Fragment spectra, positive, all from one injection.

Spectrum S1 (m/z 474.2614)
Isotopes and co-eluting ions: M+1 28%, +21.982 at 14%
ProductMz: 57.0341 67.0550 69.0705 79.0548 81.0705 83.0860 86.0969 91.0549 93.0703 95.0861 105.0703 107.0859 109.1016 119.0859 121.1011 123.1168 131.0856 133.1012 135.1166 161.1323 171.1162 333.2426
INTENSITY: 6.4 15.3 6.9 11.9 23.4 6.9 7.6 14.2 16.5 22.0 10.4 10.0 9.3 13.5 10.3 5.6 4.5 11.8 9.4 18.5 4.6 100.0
ann: [C3H5O+] [C5H7+] [C5H9+] [C6H7+] [C6H9+] [C6H11+] - [C7H7+] [C7H9+] [C7H11+] [C8H9+] [C8H11+] [C8H13+] [C9H11+] [C9H13+] [C9H15+] [C10H11+] [C10H13+] [C10H15+] [C12H17+] - [C21H33O3+]
Annotation: LPE 18:4, C23H40NO7P, [M+H]+; lysophosphatidylethanolamine by its class-specific fragments. RT 1.9 min.

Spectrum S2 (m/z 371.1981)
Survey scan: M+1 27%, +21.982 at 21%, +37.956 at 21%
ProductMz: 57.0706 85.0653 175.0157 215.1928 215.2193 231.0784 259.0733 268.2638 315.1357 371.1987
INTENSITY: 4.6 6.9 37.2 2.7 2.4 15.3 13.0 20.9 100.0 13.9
ann: [C4H9+] [C5H9O+] [C8H8KO2+] - - [C12H16KO2+] [C13H16KO3+] - [C17H24KO3+ loss of C4H8] [precursor]
Annotation: The ion is C21H32KO3+. Another ion of the same compound would help confirm this. RT 2.0 min.

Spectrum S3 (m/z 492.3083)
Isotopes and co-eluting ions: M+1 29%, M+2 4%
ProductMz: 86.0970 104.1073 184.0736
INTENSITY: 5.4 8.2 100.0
ann: [C5H12N+] [C5H14NO+] [C5H15NO4P+]
Annotation: LPC 16:2, C24H46NO7P, [M+H]+; lysophosphatidylcholine by its class-specific fragments. RT 2.0 min.

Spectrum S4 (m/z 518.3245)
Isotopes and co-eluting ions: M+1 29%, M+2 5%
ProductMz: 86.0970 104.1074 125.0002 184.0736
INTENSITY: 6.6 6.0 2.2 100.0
ann: [C5H12N+] [C5H14NO+] - [C5H15NO4P+]
Annotation: Lipid: LPC 18:3 (C26H48NO7P, [M+H]+). The chain is known only by its carbons and double bonds. RT 2.0 min.

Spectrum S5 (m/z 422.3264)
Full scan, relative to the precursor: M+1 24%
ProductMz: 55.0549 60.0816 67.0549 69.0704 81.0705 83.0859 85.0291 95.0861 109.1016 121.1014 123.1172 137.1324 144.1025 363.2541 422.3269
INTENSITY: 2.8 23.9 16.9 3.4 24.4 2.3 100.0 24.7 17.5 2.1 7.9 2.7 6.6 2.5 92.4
ann: - [C3H10N+] [C5H7+] - [C6H9+] - [C4H5O2+] [C7H11+] [C8H13+] - [C9H15+] - [C7H14NO2+] - [precursor]
Annotation: Fragments are those of a acylcarnitine. Mass fits CAR 18:3, C25H43NO4, as [M+H]+. RT 2.1 min.

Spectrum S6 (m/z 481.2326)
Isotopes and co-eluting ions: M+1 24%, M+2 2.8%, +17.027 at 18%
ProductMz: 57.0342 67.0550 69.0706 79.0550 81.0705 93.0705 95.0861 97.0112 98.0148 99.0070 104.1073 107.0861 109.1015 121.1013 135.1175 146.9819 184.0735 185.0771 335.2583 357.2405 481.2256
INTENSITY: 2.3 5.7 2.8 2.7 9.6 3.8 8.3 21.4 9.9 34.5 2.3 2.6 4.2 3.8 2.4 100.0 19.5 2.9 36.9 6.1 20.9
ann: - [C5H7+] - - [C6H9+] - [C7H11+] - - - - - [C8H13+] - - [C2H5NaO4P+] [C9H12O4+•] - - [C21H34NaO3+] -
Annotation: The ion is C23H39NaO7P+. Another ion of the same compound would help confirm this. RT 2.1 min.

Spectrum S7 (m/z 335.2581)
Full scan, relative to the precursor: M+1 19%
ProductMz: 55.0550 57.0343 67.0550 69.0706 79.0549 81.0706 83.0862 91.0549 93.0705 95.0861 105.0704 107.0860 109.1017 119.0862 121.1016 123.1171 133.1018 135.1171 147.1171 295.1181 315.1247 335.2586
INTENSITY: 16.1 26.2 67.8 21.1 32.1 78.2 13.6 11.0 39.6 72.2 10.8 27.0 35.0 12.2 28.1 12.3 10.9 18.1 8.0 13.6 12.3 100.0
ann: [C4H7+] [C3H5O+] [C5H7+] [C5H9+] [C6H7+] [C6H9+] [C6H11+] [C7H7+] [C7H9+] [C7H11+] [C8H9+] [C8H11+] [C8H13+] [C9H11+] [C9H13+] [C9H15+] [C10H13+] [C10H15+] [C11H15+] - - [precursor]
Annotation: The ion is C21H35O3+. Possibly formed in the source. Co-elutes with S6, which gives this ion as a fragment: possibly formed in the source. RT 2.1 min.

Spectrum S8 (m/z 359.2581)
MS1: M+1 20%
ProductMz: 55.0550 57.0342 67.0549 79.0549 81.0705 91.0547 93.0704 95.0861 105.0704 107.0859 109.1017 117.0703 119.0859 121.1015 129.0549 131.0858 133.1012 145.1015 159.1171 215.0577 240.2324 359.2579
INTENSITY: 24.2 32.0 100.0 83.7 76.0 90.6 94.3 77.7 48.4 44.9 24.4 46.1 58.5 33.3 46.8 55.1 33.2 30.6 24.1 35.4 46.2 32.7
ann: [C4H7+] [C3H5O+] [C5H7+] [C6H7+] [C6H9+] [C7H7+] [C7H9+] [C7H11+] [C8H9+] [C8H11+] [C8H13+] [C9H9+] [C9H11+] [C9H13+] [C6H9O3+] [C10H11+] [C10H13+] [C11H13+] [C12H15+] - - [precursor]
Annotation: The ion is C23H35O3+. RT 2.1 min.

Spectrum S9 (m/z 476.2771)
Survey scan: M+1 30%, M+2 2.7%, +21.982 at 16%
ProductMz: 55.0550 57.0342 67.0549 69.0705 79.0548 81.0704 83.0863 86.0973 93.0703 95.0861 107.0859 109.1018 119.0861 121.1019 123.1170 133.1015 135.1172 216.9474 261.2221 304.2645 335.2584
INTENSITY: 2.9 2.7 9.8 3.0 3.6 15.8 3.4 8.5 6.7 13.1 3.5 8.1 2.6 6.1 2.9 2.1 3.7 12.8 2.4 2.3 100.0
ann: - - [C5H7+] - - [C6H9+] - - [C7H9+] [C7H11+] - [C8H13+] - [C9H13+] - - - - - - [C21H35O3+]
Annotation: Level 3: LPE 18:3 | C23H42NO7P | [M+H]+. RT 2.1 min.

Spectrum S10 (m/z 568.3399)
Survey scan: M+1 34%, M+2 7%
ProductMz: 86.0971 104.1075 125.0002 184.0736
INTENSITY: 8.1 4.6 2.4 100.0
ann: [C5H12N+] [C5H14NO+] - [C5H15NO4P+]
Annotation: LPC 22:6, C30H50NO7P, [M+H]+; lysophosphatidylcholine by its class-specific fragments. RT 2.2 min.

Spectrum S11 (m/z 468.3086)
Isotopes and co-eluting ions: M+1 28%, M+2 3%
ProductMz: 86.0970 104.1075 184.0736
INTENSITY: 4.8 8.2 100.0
ann: [C5H12N+] [C5H14NO+] [C5H15NO4P+]
Annotation: [M+H]+ of LPC 14:0, C22H46NO7P (rule-based lipid annotation). The spectrum gives chain length, not branching or attachment site. RT 2.2 min.

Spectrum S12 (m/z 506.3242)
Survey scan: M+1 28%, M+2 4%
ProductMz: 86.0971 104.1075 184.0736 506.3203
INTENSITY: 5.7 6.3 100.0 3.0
ann: [C5H12N+] [C5H14NO+] [C5H15NO4P+] [precursor]
Annotation: LPC 17:2, C25H48NO7P, [M+H]+; lysophosphatidylcholine by its class-specific fragments. RT 2.2 min.

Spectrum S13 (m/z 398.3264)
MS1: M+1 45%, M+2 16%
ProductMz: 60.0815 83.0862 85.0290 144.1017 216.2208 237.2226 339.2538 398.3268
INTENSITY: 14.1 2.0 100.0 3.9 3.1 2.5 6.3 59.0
ann: [C3H10N+] - [C4H5O2+] - - - [C20H35O4+ loss of C3H9N] [precursor]
Annotation: The ion is C23H44NO4+. RT 2.3 min.

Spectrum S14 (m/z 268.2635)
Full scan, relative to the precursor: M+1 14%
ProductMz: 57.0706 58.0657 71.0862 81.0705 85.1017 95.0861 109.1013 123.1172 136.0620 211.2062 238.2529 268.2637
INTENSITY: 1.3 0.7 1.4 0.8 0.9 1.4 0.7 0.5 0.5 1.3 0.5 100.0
ann: [C4H9+] [C3H8N+] [C5H11+] [C6H9+] [C6H13+] [C7H11+] [C8H13+] [C9H15+] - [C14H27O+ loss of C3H7N] - [precursor]
Annotation: The ion is C17H34NO+. RT 2.3 min.

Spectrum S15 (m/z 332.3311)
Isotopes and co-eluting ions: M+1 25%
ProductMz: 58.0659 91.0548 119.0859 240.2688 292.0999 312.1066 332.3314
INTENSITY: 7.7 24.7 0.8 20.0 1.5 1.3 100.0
ann: [C3H8N+] [C7H7+] - [C16H34N+ loss of C7H8] - - [precursor]
Annotation: The ion is C23H42N+. RT 2.3 min.

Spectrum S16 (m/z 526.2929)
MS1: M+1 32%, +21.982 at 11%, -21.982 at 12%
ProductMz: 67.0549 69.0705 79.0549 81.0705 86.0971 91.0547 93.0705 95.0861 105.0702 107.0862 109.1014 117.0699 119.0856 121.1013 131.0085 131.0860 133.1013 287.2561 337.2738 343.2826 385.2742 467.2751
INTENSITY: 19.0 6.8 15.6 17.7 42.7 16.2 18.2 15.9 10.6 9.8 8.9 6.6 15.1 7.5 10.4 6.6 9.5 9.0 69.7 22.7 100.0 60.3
ann: [C5H7+] [C5H9+] [C6H7+] [C6H9+] - [C7H7+] [C7H9+] [C7H11+] [C8H9+] [C8H11+] [C8H13+] [C9H9+] [C9H11+] [C9H13+] - [C10H11+] [C10H13+] - [C21H37O3+] - [C25H37O3+] -
Annotation: Fragments are those of a lysophosphatidylethanolamine. Mass fits LPE 22:6, C27H44NO7P, as [M+H]+. RT 2.4 min.

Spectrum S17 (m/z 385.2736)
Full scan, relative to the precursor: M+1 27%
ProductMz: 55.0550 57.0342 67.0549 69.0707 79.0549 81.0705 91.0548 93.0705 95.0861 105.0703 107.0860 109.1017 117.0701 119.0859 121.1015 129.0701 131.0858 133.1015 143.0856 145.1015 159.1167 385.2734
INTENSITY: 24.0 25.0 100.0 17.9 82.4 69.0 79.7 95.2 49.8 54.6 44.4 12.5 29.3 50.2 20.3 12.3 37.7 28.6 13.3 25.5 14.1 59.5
ann: [C4H7+] [C3H5O+] [C5H7+] [C5H9+] [C6H7+] [C6H9+] [C7H7+] [C7H9+] [C7H11+] [C8H9+] [C8H11+] [C8H13+] [C9H9+] [C9H11+] [C9H13+] [C10H9+] [C10H11+] [C10H13+] [C11H11+] [C11H13+] [C12H15+] [precursor]
Annotation: The ion is C25H37O3+. RT 2.4 min.

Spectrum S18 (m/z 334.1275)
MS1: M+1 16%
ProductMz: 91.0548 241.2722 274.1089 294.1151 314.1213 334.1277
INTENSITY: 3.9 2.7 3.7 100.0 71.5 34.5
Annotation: No annotation. RT 2.4 min.

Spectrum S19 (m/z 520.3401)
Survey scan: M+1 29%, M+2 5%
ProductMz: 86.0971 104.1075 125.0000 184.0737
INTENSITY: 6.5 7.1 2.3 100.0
ann: [C5H12N+] [C5H14NO+] - [C5H15NO4P+]
Annotation: Fragments are those of a lysophosphatidylcholine. Mass fits LPC 18:2, C26H50NO7P, as [M+H]+. RT 2.5 min.

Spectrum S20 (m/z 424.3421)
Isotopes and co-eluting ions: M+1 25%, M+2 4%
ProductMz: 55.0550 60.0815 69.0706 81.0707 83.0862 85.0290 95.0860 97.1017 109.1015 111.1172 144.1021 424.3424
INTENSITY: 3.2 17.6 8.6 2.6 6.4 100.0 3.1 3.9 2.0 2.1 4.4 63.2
ann: - [C3H10N+] [C5H9+] - [C6H11+] [C4H5O2+] - - - - [C7H14NO2+] [precursor]
Annotation: The ion is C25H46NO4+. RT 2.5 min.

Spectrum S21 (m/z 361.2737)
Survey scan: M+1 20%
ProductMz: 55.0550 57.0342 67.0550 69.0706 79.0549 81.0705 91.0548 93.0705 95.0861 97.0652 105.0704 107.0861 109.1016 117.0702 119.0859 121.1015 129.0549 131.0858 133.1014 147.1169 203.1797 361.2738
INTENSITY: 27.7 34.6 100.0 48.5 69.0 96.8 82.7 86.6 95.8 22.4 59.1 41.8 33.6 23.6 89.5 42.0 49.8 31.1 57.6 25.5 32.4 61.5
ann: [C4H7+] [C3H5O+] [C5H7+] [C5H9+] [C6H7+] [C6H9+] [C7H7+] [C7H9+] [C7H11+] [C6H9O+] [C8H9+] [C8H11+] [C8H13+] [C9H9+] [C9H11+] [C9H13+] [C6H9O3+] [C10H11+] [C10H13+] [C11H15+] [C15H23+] [precursor]
Annotation: The ion is C23H37O3+. RT 2.5 min.

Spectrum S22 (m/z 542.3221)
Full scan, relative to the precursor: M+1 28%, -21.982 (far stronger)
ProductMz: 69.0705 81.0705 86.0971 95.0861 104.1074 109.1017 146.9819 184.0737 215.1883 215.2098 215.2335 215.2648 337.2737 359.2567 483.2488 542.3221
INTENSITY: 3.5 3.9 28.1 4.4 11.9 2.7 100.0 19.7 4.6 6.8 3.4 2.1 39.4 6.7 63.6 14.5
ann: - - [C5H12N+] [C7H11+] [C5H14NO+] - [C2H5NaO4P+] - - - - - - [C21H36NaO3+] [C23H41NaO7P+ loss of C3H9N] [precursor]
Annotation: Ion C26H50NNaO7P+, likely [M+Na]+ of C26H50NO7P; structure open. RT 2.5 min.

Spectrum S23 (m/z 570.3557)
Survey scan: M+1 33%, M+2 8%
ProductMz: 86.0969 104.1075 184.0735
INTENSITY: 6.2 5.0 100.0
ann: [C5H12N+] [C5H14NO+] [C5H15NO4P+]
Annotation: Level 3: LPC 22:5 | C30H52NO7P | [M+H]+. RT 2.5 min.

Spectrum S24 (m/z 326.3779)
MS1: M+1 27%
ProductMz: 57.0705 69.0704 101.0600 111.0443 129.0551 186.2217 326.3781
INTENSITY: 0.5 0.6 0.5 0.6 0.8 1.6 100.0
ann: [C4H9+] [C5H9+] - - - [C12H28N+] [precursor]
Annotation: The ion is C22H48N+. RT 2.6 min.
Structure candidates for C22H48N [M]+, most likely first: Didecyl-dimethylammonium, CCCCCCCCCC[N+](C)(C)CCCCCCCCCC: 0.47; other: 0.53

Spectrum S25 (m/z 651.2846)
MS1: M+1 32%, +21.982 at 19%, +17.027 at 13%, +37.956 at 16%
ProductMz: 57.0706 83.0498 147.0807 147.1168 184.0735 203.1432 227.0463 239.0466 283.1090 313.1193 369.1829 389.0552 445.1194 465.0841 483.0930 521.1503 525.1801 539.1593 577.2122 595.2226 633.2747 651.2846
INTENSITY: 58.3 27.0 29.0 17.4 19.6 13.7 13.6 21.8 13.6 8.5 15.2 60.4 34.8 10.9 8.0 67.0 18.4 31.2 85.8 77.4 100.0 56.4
ann: [C4H9+] [C5H7O+] [C10H11O+] [C11H15+] [C4H11FN3O4+] [C14H19O+] - - - [C17H17N2O4+] - [C16H10FN4O7+] - [C22H14FN4O7+] - - [C26H26FN4O7+] [C26H24FN4O8+] [C30H30FN4O7+ loss of C4H10O] [C30H32FN4O8+ loss of C4H8] [C34H38FN4O7+ loss of H2O] [precursor]
Annotation: Formula only (level 4): C34H39FN4O8, [M+H]+. RT 2.6 min.

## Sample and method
Organism or sample type: Danio rerio
Acquired on: Thermo Q Exactive HF-X Orbitrap
Material: muscle
Genotype: wild type
Time: 4 weeks
Method: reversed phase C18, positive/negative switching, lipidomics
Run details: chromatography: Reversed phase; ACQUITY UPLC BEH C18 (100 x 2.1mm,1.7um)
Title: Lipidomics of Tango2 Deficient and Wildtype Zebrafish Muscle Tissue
